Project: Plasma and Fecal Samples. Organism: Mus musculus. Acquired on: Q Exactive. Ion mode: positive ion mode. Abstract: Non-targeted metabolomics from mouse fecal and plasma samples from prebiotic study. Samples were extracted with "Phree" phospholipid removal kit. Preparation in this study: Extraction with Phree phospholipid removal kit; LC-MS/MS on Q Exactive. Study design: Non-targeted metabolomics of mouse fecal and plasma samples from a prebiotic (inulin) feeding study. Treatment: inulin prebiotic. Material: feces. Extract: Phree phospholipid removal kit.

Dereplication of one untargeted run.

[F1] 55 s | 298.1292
85.0289/3[C4H5O2+] 87.0320/6 87.0444/2[C4H7O2+] 91.0547/9[C7H7+] 103.0545/3[C8H7+ (loss of C6H13NO6)] 105.0701/3[C8H9+ (loss of C6H11NO6)] 108.0447/3 114.0552/2[C5H8NO2+ (loss of C9H12O4)] 115.0391/3 120.0809/38[C8H10N+ (loss of C6H10O6)] 130.0651/8[C9H8N+ (loss of C5H12O6)] 131.0490/4[C9H7O+ (loss of C5H13NO5)] 131.0578/15 132.0808/21[C9H10N+ (loss of C5H10O6)] 134.0964/2 136.0394/1 144.0807/11[C10H10N+ (loss of C4H10O6)] 156.0807/10[C11H10N+ (loss of C3H10O6)] 162.0913/4[C10H12NO+ (loss of C4H8O5)] 166.0861/11[C9H12NO2+ (loss of C5H8O4)] 170.0963/3[C12H12N+ (loss of C2H8O6)] 174.0913/4[C11H12NO+ (loss of C3H8O5)] 176.0705/2 178.0861/7[C10H12NO2+ (loss of C4H8O4)] 198.0913/12[C13H12NO+ (loss of CH8O5)] 208.0579/3 216.1018/15[C13H14NO2+ (loss of CH6O4)] 220.0965/2[C12H14NO3+ (loss of C2H6O3)] 226.0683/9 232.0972/1[C13H14NO3+ (loss of CH6O3)] 234.1123/94[C13H16NO3+ (loss of CH2O2 + H2O)] 244.0966/6[C14H14NO3+ (loss of 3 H2O)] 252.1227/14[C13H18NO4+ (loss of CH2O2)] 262.1072/59[C14H16NO4+ (loss of 2 H2O)] 280.1177/100[C14H18NO5+ (loss of H2O)] 298.1301/5[C14H20NO6+ precursor]
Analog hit: a known compound | O=CC(NC(Cc1ccccc1)C(=O)O)C(O)C(O)C(O)CO | [M+H]+ | delta -30.0106 | -CH2O. That gives C14H19NO6 ([M+H]+). The formula is firmer than the structure.

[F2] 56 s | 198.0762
81.0340/1[C5H5O+ (loss of C4H7NO3)] 81.0703/1[C6H9+ (loss of C3H3NO4)] 84.0814/1[C5H10N+ (loss of C4H2O4)] 85.0290/1[C4H5O2+ (loss of C5H7NO2)] 86.0604/1 96.0813/1[C6H10N+ (loss of C3H2O4)] 98.0606/1[C5H8NO+ (loss of C4H4O3)] 110.0603/1[C6H8NO+ (loss of C3H4O3)] 110.0718/1 111.0746/1 112.0398/2[C5H6NO2+ (loss of C4H6O2)] 114.0553/6[C5H8NO2+ (loss of C4H4O2)] 116.0709/5[C5H10NO2+ (loss of C4H2O2)] 120.0808/1[C8H10N+ (loss of CH2O4)] 124.0396/1[C6H6NO2+ (loss of C3H6O2)] 124.0759/13[C7H10NO+ (loss of C2H2O3)] 126.0553/1[C6H8NO2+ (loss of C3H4O2)] 134.0600/1[C8H8NO+ (loss of CH2O2 + H2O)] 138.0555/1[C7H8NO2+ (loss of C2H4O2)] 152.0707/13[C8H10NO2+ (loss of CH2O2)] 152.1061/1 156.0654/1 170.0812/15[C8H12NO3+ (loss of CO)] 180.0654/4[C9H10NO3+ (loss of H2O)] 180.1002/1 198.0762/100[C9H12NO4+ precursor]
Ion formula C9H12NO4+; adduct and structure open. (p = 1.00)

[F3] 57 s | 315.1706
84.0814/89[C5H10N+] 85.0652/2 86.0970/4[C5H12N+] 110.0716/1 116.0710/2 130.0864/34[C6H12NO2+ (loss of C12H11NO)] 161.9852/2 186.0914/96[C12H12NO+ (loss of C6H11NO2)] 226.0163/4 234.0417/2 244.0267/4 269.1687/1 270.1488/22[C17H20NO2+ (loss of CH3NO)] 274.0367/3 287.0325/2 292.0476/8 297.1451/1 315.1697/100[C18H23N2O3+ precursor]
Ion formula C18H23N2O3+; adduct and structure open. (p = 0.98)

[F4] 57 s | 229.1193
84.0814/1 86.0606/4[C4H8NO+ (loss of C6H9NO3)] 86.0970/1 110.0239/1 114.0553/9[C5H8NO2+ (loss of C5H9NO2)] 114.0917/1 116.0709/16[C5H10NO2+ (loss of C5H7NO2)] 141.1021/2 166.0862/3 184.0969/39[C9H14NO3+ (loss of CH3NO)] 193.0981/1 211.1087/2 212.0918/100[C10H14NO4+ (loss of NH3)] 212.1269/4 229.1184/6[C10H17N2O4+ precursor]
Ion C10H17N2O4+, likely [M+H]+ of C10H16N2O4; structure open. Likely class: Carboxylic acids and derivatives. (p = 0.96).
Candidates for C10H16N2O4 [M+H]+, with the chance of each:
- NC(=O)CCCC(=O)N1CCCC1C(=O)O (in silico): 21%
- none of these: 79%

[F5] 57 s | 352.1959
84.0449/2 84.0814/9[C5H10N+] 86.0969/3 88.1129/4[C5H14N+] 97.0287/2 100.1125/4 105.0703/2 110.0716/15 115.0393/3 116.0708/5[C5H10NO2+] 120.0810/4 122.0715/3 128.0711/3 129.1022/2 130.0865/2 138.0527/2 146.0813/13[C6H12NO3+] 164.1184/8 166.1230/3 184.1334/14[C10H18NO2+ (loss of C5H12O6)] 188.1282/3 190.0501/6[C10H8NO3+ (loss of C5H22O5)] 202.1438/100[C10H20NO3+ (loss of C5H10O5)] 209.0920/2 209.1397/26 212.1108/7 213.1135/12 220.1545/17[C10H22NO4+ (loss of C5H8O4)] 230.1214/8 231.1238/14[C11H19O5+ (loss of C4H11NO3)] 237.1355/23[C13H19NO3+•] 255.0944/2 281.1126/2 316.1773/4 334.1859/68[C15H28NO7+ (loss of H2O)] 352.1946/28[C15H30NO8+ precursor]
Ion C15H30NO8+, likely [M+H]+ of C15H29NO8; structure open. (p = 0.92)

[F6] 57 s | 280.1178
84.0814/6[C5H10N+ (loss of C9H8O5)] 85.0291/4 86.0971/3 87.0321/11 88.1127/3 91.0547/14[C7H7+ (loss of C7H11NO5)] 97.0288/5[C5H5O2+ (loss of C9H13NO3)] 100.1125/5[C6H14N+ (loss of C8H4O5)] 103.0545/4[C8H7+ (loss of C6H11NO5)] 105.0703/5[C8H9+ (loss of C6H9NO5)] 108.0448/4[C6H6NO+ (loss of C8H12O4)] 115.0394/3 120.0810/50[C8H10N+ (loss of C6H8O5)] 130.0653/13[C9H8N+ (loss of C5H10O5)] 131.0491/5[C9H7O+ (loss of C5H11NO4)] 131.0579/22 132.0809/24[C9H10N+ (loss of C5H8O5)] 134.0963/3 144.0808/13[C10H10N+ (loss of C4H8O5)] 156.0809/13[C11H10N+ (loss of C3H8O5)] 162.0913/5[C10H12NO+ (loss of C4H6O4)] 166.0862/9[C9H12NO2+ (loss of C5H6O3)] 170.0961/4 174.0917/5[C11H12NO+ (loss of C3H6O4)] 178.0863/4[C10H12NO2+ (loss of C4H6O3)] 198.0916/14[C13H12NO+ (loss of CH6O4)] 206.1029/3 216.1020/19[C13H14NO2+ (loss of CH2O2 + H2O)] 234.1125/100[C13H16NO3+ (loss of CH2O2)] 244.0967/7[C14H14NO3+ (loss of 2 H2O)] 244.1544/10 252.1234/7[C13H18NO4+ (loss of CO)] 262.1074/55[C14H16NO4+ (loss of H2O)] 262.1652/84 262.1909/6 280.1181/57[C14H18NO5+ precursor]
Ion formula C14H18NO5+; adduct and structure open. Likely class: Carboxylic acids and derivatives. (p = 0.99).
Candidates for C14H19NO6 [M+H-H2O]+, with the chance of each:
- O=C(O)C(Cc1ccccc1)NCC(=O)C(O)C(O)CO: 27%
- O=C(O)C(Cc1ccccc1)NCC1(O)OCC(O)C1O: 11%
- none of these: 62%

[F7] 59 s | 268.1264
84.0814/10[C5H10N+ (loss of C5H9N2NaO4)] 87.0447/2 105.0702/2 112.1124/2 116.0709/3 120.0446/5[C7H6NO+ (loss of C3H13N2NaO3)] 120.0813/3[C8H10N+ (loss of C2H9N2NaO4)] 121.0481/5 122.0966/2 123.0443/7[C7H7O2+ (loss of C3H12N3NaO2)] 134.0967/5[C9H12N+ (loss of CH7N2NaO4)] 136.0620/4 138.0159/4[C4H5NNaO3+ (loss of C6H14N2O)] 138.0539/2 152.0570/6 155.0428/74[C4H8N2NaO3+ (loss of C6H11NO)] 164.0702/2 165.0544/3[C9H9O3+ (loss of CH10N3NaO)] 165.1023/2 168.1384/6 178.0861/2 190.0733/2 193.1339/2 194.0480/3 207.1127/18 207.9978/7 222.0760/3 222.1115/9 232.0602/2 245.0809/3 250.0689/4 250.1104/9 250.1559/15 251.1395/9 263.0919/3 268.1277/100[C10H19N3NaO4+ precursor]
Ion C10H19N3NaO4+, likely [M+Na]+ of C10H19N3O4; structure open. Likely class: Carboxylic acids and derivatives. This ion alone may not settle the call. (p = 0.92)

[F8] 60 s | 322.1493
81.0341/4 84.0813/5[C5H10N+] 85.0287/2[C4H5O2+] 86.0970/28[C5H12N+] 88.0399/2 96.0449/5 97.0288/2[C5H5O2+] 98.0969/6[C6H12N+] 100.1125/2 105.0704/3 111.0445/12 116.0708/2 122.0964/4 126.0554/3 128.0705/3 128.1070/9[C7H14NO+ (loss of C6H10O7)] 130.0861/2 132.1019/2[C6H14NO2+ (loss of C7H10O6)] 152.0344/2 162.0549/5 164.1071/11[C10H14NO+ (loss of C3H10O7)] 171.0526/2 172.0603/6 177.0541/3 202.1438/3 208.0970/2 210.1124/9[C11H16NO3+ (loss of C2H8O5)] 234.1131/3 240.1231/26[C12H18NO4+ (loss of CH6O4)] 258.1336/100[C12H20NO5+ (loss of CH2O2 + H2O)] 268.1374/2 276.0776/2 276.1441/42[C12H22NO6+ (loss of CH2O2)] 286.1286/71[C13H20NO6+ (loss of 2 H2O)] 304.1396/78[C13H22NO7+ (loss of H2O)] 304.1745/11
Level 3: related to the [M+H]+ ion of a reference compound, CC(C)(C)C(N)C(=O)OCC(=O)C(O)C(O)C(O)CO, with +CO (+27.9949 Da). Formula C13H23NO8, [M+H]+. Treat the relationship as a lead only.

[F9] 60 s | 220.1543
85.0653/2 88.1126/2 90.0554/20[C3H8NO2+ (loss of C7H14O2)] 98.0240/2 100.1125/2 103.0757/2 116.0344/3 124.0758/3 130.1227/2 142.0863/2 142.1226/2 146.0811/29[C6H12NO3+ (loss of C4H10O)] 160.1331/1 184.0968/6 184.1327/2 202.1084/9 202.1436/100[C10H20NO3+ (loss of H2O)] 220.1537/11[C10H22NO4+ precursor]
Ion formula C10H22NO4+; adduct and structure open. (p = 1.00)

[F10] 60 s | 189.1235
75.0559/6[C2H7N2O+ (loss of C6H10O2)] 86.0970/100[C5H12N+ (loss of C3H5NO3)] 132.1019/69[C6H14NO2+ (loss of C2H3NO)] 143.1179/60[C7H15N2O+ (loss of CH2O2)] 171.1127/1 189.1232/4[C8H17N2O3+ precursor]
Ion formula C8H17N2O3+; adduct and structure open. Likely class: Carboxylic acids and derivatives. (p = 1.00)

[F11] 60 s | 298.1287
85.0290/3[C4H5O2+] 87.0321/6 87.0445/2[C4H7O2+] 91.0547/10[C7H7+] 103.0545/3[C8H7+ (loss of C6H13NO6)] 105.0703/3[C8H9+ (loss of C6H11NO6)] 108.0447/3 114.0552/2[C5H8NO2+ (loss of C9H12O4)] 115.0392/2 120.0810/37[C8H10N+ (loss of C6H10O6)] 130.0652/9[C9H8N+ (loss of C5H12O6)] 131.0491/3[C9H7O+ (loss of C5H13NO5)] 131.0578/15 132.0809/18[C9H10N+ (loss of C5H10O6)] 134.0965/2 136.0392/2 144.0808/11[C10H10N+ (loss of C4H10O6)] 152.0566/1 156.0808/10[C11H10N+ (loss of C3H10O6)] 162.0913/5[C10H12NO+ (loss of C4H8O5)] 166.0862/11[C9H12NO2+ (loss of C5H8O4)] 168.0805/1[C12H10N+ (loss of C2H10O6)] 170.0964/2[C12H12N+ (loss of C2H8O6)] 171.0803/1 174.0913/3[C11H12NO+ (loss of C3H8O5)] 176.0708/2 178.0862/6[C10H12NO2+ (loss of C4H8O4)] 198.0914/11[C13H12NO+ (loss of CH8O5)] 216.1019/15[C13H14NO2+ (loss of CH6O4)] 220.0966/1[C12H14NO3+ (loss of C2H6O3)] 234.1124/93[C13H16NO3+ (loss of CH2O2 + H2O)] 244.0968/6[C14H14NO3+ (loss of 3 H2O)] 252.1229/13[C13H18NO4+ (loss of CH2O2)] 262.1073/57[C14H16NO4+ (loss of 2 H2O)] 280.1178/100[C14H18NO5+ (loss of H2O)] 298.1302/3[C14H20NO6+ precursor]
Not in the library, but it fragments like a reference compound (O=CC(NC(Cc1ccccc1)C(=O)O)C(O)C(O)C(O)CO) offset by -30.0106 = -CH2O. Ion C14H20NO6+, neutral C14H19NO6. The scaffold is a hypothesis.

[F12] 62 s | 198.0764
81.0340/1[C5H5O+ (loss of C4H7NO3)] 81.0705/1 84.0451/1[C4H6NO+ (loss of C5H6O3)] 84.0814/2[C5H10N+ (loss of C4H2O4)] 85.0288/1[C4H5O2+ (loss of C5H7NO2)] 86.0606/1 87.0446/1 95.0497/1 96.0813/1[C6H10N+ (loss of C3H2O4)] 98.0605/1[C5H8NO+ (loss of C4H4O3)] 108.0446/1[C6H6NO+ (loss of C3H6O3)] 110.0602/1[C6H8NO+ (loss of C3H4O3)] 110.0719/2 112.0397/1[C5H6NO2+ (loss of C4H6O2)] 114.0553/5[C5H8NO2+ (loss of C4H4O2)] 116.0709/5[C5H10NO2+ (loss of C4H2O2)] 120.0813/2[C8H10N+ (loss of CH2O4)] 124.0396/1 124.0760/12[C7H10NO+ (loss of C2H2O3)] 125.0473/1 126.0555/1 128.0705/1[C6H10NO2+ (loss of C3H2O2)] 129.1021/1 134.0598/1[C8H8NO+ (loss of CH2O2 + H2O)] 136.0759/1 138.0550/1[C7H8NO2+ (loss of C2H4O2)] 142.0862/1[C7H12NO2+ (loss of C2O2)] 152.0707/19[C8H10NO2+ (loss of CH2O2)] 152.1062/2 156.0651/1 162.0916/1 170.0813/16[C8H12NO3+ (loss of CO)] 180.0646/4 180.1003/3 181.0618/1 198.0762/100[C9H12NO4+ precursor]
Ion formula C9H12NO4+; adduct and structure open. (p = 1.00)

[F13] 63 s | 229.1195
86.0606/5[C4H8NO+ (loss of C6H9NO3)] 86.0970/1 114.0553/8[C5H8NO2+ (loss of C5H9NO2)] 116.0709/15[C5H10NO2+ (loss of C5H7NO2)] 166.0863/1 184.0969/39[C9H14NO3+ (loss of CH3NO)] 211.1090/1 211.1442/1 212.0917/100[C10H14NO4+ (loss of NH3)] 212.1266/3 229.1184/4[C10H17N2O4+ precursor]
Ion C10H17N2O4+, likely [M+H]+ of C10H16N2O4; structure open. Likely class: Carboxylic acids and derivatives. (p = 0.97).
Candidates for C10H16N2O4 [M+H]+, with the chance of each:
- NC(=O)CCCC(=O)N1CCCC1C(=O)O (in silico): 21%
- none of these: 79%

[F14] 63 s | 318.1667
75.0559/4 84.0450/10[C4H6NO+] 84.0813/7[C5H10N+] 85.0846/1 86.0970/78[C5H12N+] 88.0398/1 90.0556/1 102.0554/9[C4H8NO2+] 116.0710/6[C5H10NO2+] 126.0914/1 129.1025/10[C6H13N2O+ (loss of C7H11NO5)] 130.0500/18[C5H8NO3+ (loss of C8H16N2O3)] 130.0865/4[C6H12NO2+ (loss of C7H12N2O4)] 131.0900/1 143.1180/100[C7H15N2O+ (loss of C6H9NO5)] 148.0605/54[C5H10NO4+ (loss of C8H14N2O2)] 157.1336/2 170.0452/1 171.1128/22[C8H15N2O2+ (loss of C5H9NO4)] 175.1192/1 183.1125/3 185.1649/7[C10H21N2O+ (loss of C3H3NO5)] 187.0712/1 197.1287/2 201.0983/3 201.1235/8[C9H17N2O3+ (loss of C4H7NO3)] 201.1426/1 205.0819/5[C7H13N2O5+ (loss of C6H11NO)] 213.1596/3 219.1332/2 229.1180/5[C10H17N2O4+ (loss of C3H7NO2)] 255.1770/1 257.1046/2 261.1445/1 268.0968/3 301.1269/1
Ion C13H24N3O6+, likely [M+H]+ of C13H23N3O6; structure open. Likely class: Polypeptides. (p = 0.98).
Candidates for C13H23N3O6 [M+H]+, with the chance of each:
- Leu-Gly-Glu, CC(C)CC(N)C(=O)NCC(=O)NC(CCC(=O)O)C(=O)O: 10%
- Ile-Gly-Glu, CCC(C)C(N)C(=O)NCC(=O)NC(CCC(=O)O)C(=O)O: 4%
- none of these: 86%

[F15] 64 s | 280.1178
84.0814/4 85.0290/5[C4H5O2+ (loss of C10H13NO3)] 87.0321/10 91.0547/14[C7H7+ (loss of C7H11NO5)] 97.0288/5[C5H5O2+ (loss of C9H13NO3)] 100.1125/4[C6H14N+ (loss of C8H4O5)] 103.0545/5[C8H7+ (loss of C6H11NO5)] 105.0703/7[C8H9+ (loss of C6H9NO5)] 108.0448/4 114.0553/4 115.0391/3 116.0707/5[C5H10NO2+ (loss of C9H8O3)] 120.0810/54[C8H10N+ (loss of C6H8O5)] 122.0966/4 130.0652/12[C9H8N+ (loss of C5H10O5)] 131.0492/4[C9H7O+ (loss of C5H11NO4)] 131.0578/24 132.0809/27[C9H10N+ (loss of C5H8O5)] 144.0809/14[C10H10N+ (loss of C4H8O5)] 156.0810/14[C11H10N+ (loss of C3H8O5)] 162.0910/4 166.0863/8[C9H12NO2+ (loss of C5H6O3)] 170.0962/4 176.0704/4 178.0862/5[C10H12NO2+ (loss of C4H6O3)] 198.0916/13[C13H12NO+ (loss of CH6O4)] 206.1026/4 216.1020/15[C13H14NO2+ (loss of CH2O2 + H2O)] 234.1125/100[C13H16NO3+ (loss of CH2O2)] 244.0975/7[C14H14NO3+ (loss of 2 H2O)] 244.1542/9 252.1228/8[C13H18NO4+ (loss of CO)] 262.1074/57[C14H16NO4+ (loss of H2O)] 262.1652/86 262.1910/8 280.1179/59[C14H18NO5+ precursor]
Ion formula C14H18NO5+; adduct and structure open. Likely class: Carboxylic acids and derivatives. (p = 0.99).
Candidates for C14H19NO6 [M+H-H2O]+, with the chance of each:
- O=C(O)C(Cc1ccccc1)NCC(=O)C(O)C(O)CO: 27%
- O=C(O)C(Cc1ccccc1)NCC1(O)OCC(O)C1O: 11%
- none of these: 62%

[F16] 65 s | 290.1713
81.0341/1 84.0449/1 84.0813/4 86.0606/5[C4H8NO+] 86.0970/74[C5H12N+] 87.0559/2 88.1127/2 96.0448/2 102.0553/4[C4H8NO2+ (loss of C8H16N2O3)] 105.0702/1 110.0717/1 113.0713/6[C5H9N2O+ (loss of C7H15NO4)] 116.0706/2 120.0658/21[C4H10NO3+ (loss of C8H14N2O2)] 127.0866/1 128.0708/1 129.1021/1 130.0501/3 130.0867/1 131.0815/9[C5H11N2O2+ (loss of C7H13NO3)] 132.1020/9[C6H14NO2+ (loss of C6H10N2O3)] 141.0657/1 143.1180/100[C7H15N2O+ (loss of C5H9NO4)] 159.0764/9[C6H11N2O3+ (loss of C6H13NO2)] 171.1128/17[C8H15N2O2+ (loss of C4H9NO3)] 173.1285/26[C8H17N2O2+ (loss of C4H7NO3)] 187.0714/6[C7H11N2O4+ (loss of C5H13NO)] 187.1439/2 201.1236/5[C9H17N2O3+ (loss of C3H7NO2)] 203.1389/1 215.1393/8[C10H19N2O3+ (loss of C2H5NO2)] 226.0712/1 233.1499/1 245.1488/1 262.0951/1 272.1611/19[C12H22N3O4+ (loss of H2O)]
Ion C12H24N3O5+, likely [M+H]+ of C12H23N3O5; structure open. (p = 0.97)

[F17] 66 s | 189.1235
86.0969/100[C5H12N+ (loss of C3H5NO3)] 132.1019/74[C6H14NO2+ (loss of C2H3NO)] 143.1178/50[C7H15N2O+ (loss of CH2O2)] 171.1126/1 189.1231/4[C8H17N2O3+ precursor]
Ion C8H17N2O3+, likely [M+H]+ of C8H16N2O3; structure open. Likely class: Carboxylic acids and derivatives. (p = 0.98).
Candidates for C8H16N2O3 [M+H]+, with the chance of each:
- Gly-Ile, CCC(C)C(NC(=O)CN)C(=O)O: 16%
- Gly-Leu, CC(C)CC(NC(=O)CN)C(=O)O: 12%
- none of these: 72%

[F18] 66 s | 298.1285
85.0289/3[C4H5O2+] 87.0320/6 87.0445/2[C4H7O2+] 91.0547/8[C7H7+] 103.0545/2[C8H7+ (loss of C6H13NO6)] 105.0702/2[C8H9+ (loss of C6H11NO6)] 108.0447/2 114.0552/1[C5H8NO2+ (loss of C9H12O4)] 115.0392/2 120.0809/36[C8H10N+ (loss of C6H10O6)] 130.0652/7[C9H8N+ (loss of C5H12O6)] 131.0489/3[C9H7O+ (loss of C5H13NO5)] 131.0577/15 132.0808/17[C9H10N+ (loss of C5H10O6)] 134.0964/2 136.0395/1 144.0808/10[C10H10N+ (loss of C4H10O6)] 156.0807/8[C11H10N+ (loss of C3H10O6)] 162.0912/4[C10H12NO+ (loss of C4H8O5)] 166.0862/10[C9H12NO2+ (loss of C5H8O4)] 168.0807/1[C12H10N+ (loss of C2H10O6)] 170.0963/2[C12H12N+ (loss of C2H8O6)] 174.0912/3[C11H12NO+ (loss of C3H8O5)] 176.0705/2 178.0862/5[C10H12NO2+ (loss of C4H8O4)] 185.0531/1 190.0862/1[C11H12NO2+ (loss of C3H8O4)] 198.0913/10[C13H12NO+ (loss of CH8O5)] 216.1018/13[C13H14NO2+ (loss of CH6O4)] 220.0963/1[C12H14NO3+ (loss of C2H6O3)] 234.1123/88[C13H16NO3+ (loss of CH2O2 + H2O)] 244.0966/5[C14H14NO3+ (loss of 3 H2O)] 252.1228/12[C13H18NO4+ (loss of CH2O2)] 262.1073/52[C14H16NO4+ (loss of 2 H2O)] 280.1177/100[C14H18NO5+ (loss of H2O)] 298.1304/4[C14H20NO6+ precursor]
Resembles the [M+H]+ spectrum of a known compound (O=CC(NC(Cc1ccccc1)C(=O)O)C(O)C(O)C(O)CO, m/z 328.1391); the precursor differs by -CH2O. Ion C14H20NO6+, neutral C14H19NO6. The scaffold is a hypothesis.
